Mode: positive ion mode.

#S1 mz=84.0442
strong (>30%): 56.0494 [C3H6N+ (CO lost)] 84.0445 [C4H6NO+ precursor]
medium (5-30%): 52.9733
Call: Composition C4H6NO+; not identified further. Retention time: 13.3 min. Energy setting: 50.

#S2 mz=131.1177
strong (>30%): 46.0284 [CH4NO+ (C5H11N lost)] 51.0151 66.9614 86.0965 [C5H12N+ (CH3NO lost)]
Call: Composition C6H15N2O+; not identified further. Retention time: 14.2 min. Energy setting: 50.
Candidates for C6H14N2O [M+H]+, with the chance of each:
- isoleucinamide, CCC(C)C(N)C(N)=O (0.09)
- CC(C)CC(N)C(N)=O (0.06)
- 2-(ethylamino)butanamide, CCNC(CC)C(N)=O (0.03)
- other (0.82)

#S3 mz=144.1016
strong (>30%): 77.9994 98.0605 [C5H8NO+ (C2H6O lost)] 98.0965 [C6H12N+ (CH2O2 lost)]
medium (5-30%): 74.0227 75.9695
Call: Composition C7H14NO2+; not identified further. Likely class: Carboxylic acids and derivatives. Retention time: 14.6 min. Energy setting: 50.

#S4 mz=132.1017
strong (>30%): 86.0963 [C5H12N+ (CH2O2 lost)]
medium (5-30%): 44.0494 [C2H6N+ (C4H8O2 lost)] 57.0334 69.0698 [C5H9+ (CH5NO2 lost)] 84.0440
weak (<5%): 41.0384 [C3H5+ (C3H9NO2 lost)] 43.0542 [C3H7+ (C3H7NO2 lost)] 48.9963 56.0492 58.0288 58.0654 132.1012 [C6H14NO2+ precursor]
Call: [M+H]+ of C6H13NO2. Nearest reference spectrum Leucine, CC(C)CC(N)C(=O)O; the fit is partial, so an isomer is as likely. Ambiguous: Norleucine (CCCCC(N)C(=O)O) fits too. Class: Organic acids and derivatives > Carboxylic acids and derivatives. Retention time: 15.6 min. Energy setting: 50.

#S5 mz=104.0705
strong (>30%): 56.0494 [C3H6N+ (CH4O2 lost)] 58.0650 [C3H8N+ (CH2O2 lost)] 61.0106
medium (5-30%): 61.0073
Call: C4H10NO2+; most likely C4H9NO2 as [M+H]+. No structure assigned. Retention time: 15.8 min. Energy setting: 50.
Candidates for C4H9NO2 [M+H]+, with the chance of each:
- 2-aminobutyric acid, CCC(N)C(=O)O (0.10)
- 4-hydroxymorpholine, ON1CCOCC1 (0.04)
- Dimethylglycine, CN(C)CC(=O)O (0.04)
- other (0.82)

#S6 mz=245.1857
strong (>30%): 86.0965 [C5H12N+]
medium (5-30%): 196.0260 198.2489 231.2520
Call: Composition C12H25N2O3+; not identified further. Likely class: Carboxylic acids and derivatives. Retention time: 15.9 min. Energy setting: 50.
Candidates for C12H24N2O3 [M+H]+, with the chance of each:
- Leucylleucine, CC(C)CC(N)C(=O)NC(CC(C)C)C(=O)O (0.26)
- other (0.74)

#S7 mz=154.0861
strong (>30%): 54.0108 58.0043 108.0805 [C7H10N+ (CH2O2 lost)] 119.8979
Call: Composition C8H12NO2+; not identified further. Retention time: 16.0 min. Energy setting: 50.

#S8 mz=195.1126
strong (>30%): 45.0333 [C2H5O+] 68.9575 70.0652 [C4H8N+] 98.0600 [C5H8NO+ (C5H7NO lost)]
Call: Composition C10H15N2O2+; not identified further. Retention time: 18.1 min. Energy setting: 50.

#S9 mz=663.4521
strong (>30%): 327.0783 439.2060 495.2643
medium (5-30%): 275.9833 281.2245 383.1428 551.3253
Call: No annotation. Retention time: 18.6 min. Energy setting: 50.

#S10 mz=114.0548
strong (>30%): 44.0495 [C2H6N+ (C3H2O2 lost)] 68.0493 [C4H6N+ (CH2O2 lost)] 114.0554 [C5H8NO2+ precursor]
Call: Composition C5H8NO2+; not identified further. Retention time: 18.6 min. Energy setting: 50.

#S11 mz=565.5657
strong (>30%): 282.2789 [C18H36NO+] 310.3111 [C20H40NO+]
medium (5-30%): 244.2838 281.2914 309.3252 356.7599 452.5271
Call: C36H73N2O2+; most likely C36H72N2O2 as [M+H]+. No structure assigned. Retention time: 18.8 min. Energy setting: 50.
Candidates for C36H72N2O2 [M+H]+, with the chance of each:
- N-[2-(hexadecanoylamino)ethyl]octadecanamide, CCCCCCCCCCCCCCCCCC(=O)NCCNC(=O)CCCCCCCCCCCCCCC (0.55)
- other (0.45)

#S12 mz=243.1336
strong (>30%): 84.0444 [C4H6NO+] 84.0804 [C5H10N+] 98.0958 [C6H12N+] 125.1233
Call: Composition C11H19N2O4+; not identified further. Likely class: Carboxylic acids and derivatives. Retention time: 18.8 min. Energy setting: 50.

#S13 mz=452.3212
strong (>30%): 55.0543 [C4H7+] 57.0699 [C4H9+] 89.0597 [C4H9O2+] 155.0705 [C8H11O3+]
medium (5-30%): 111.0443 [C6H7O2+]
Call: Bis[2-(2-butoxyethoxy)ethyl] hexandioate, CCCCOCCOCCOC(=O)CCCCC(=O)OCCOCCOCCCC or a close isomer (C22H42O8, [M+NH4]+). Retention time: 19.3 min. Energy setting: 50.
Candidates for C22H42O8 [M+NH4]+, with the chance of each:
- Bis[2-(2-butoxyethoxy)ethyl] hexandioate, CCCCOCCOCCOC(=O)CCCCC(=O)OCCOCCOCCCC (0.46)
- other (0.54)

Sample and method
MS platform: Thermo Orbitrap Exploris 240
This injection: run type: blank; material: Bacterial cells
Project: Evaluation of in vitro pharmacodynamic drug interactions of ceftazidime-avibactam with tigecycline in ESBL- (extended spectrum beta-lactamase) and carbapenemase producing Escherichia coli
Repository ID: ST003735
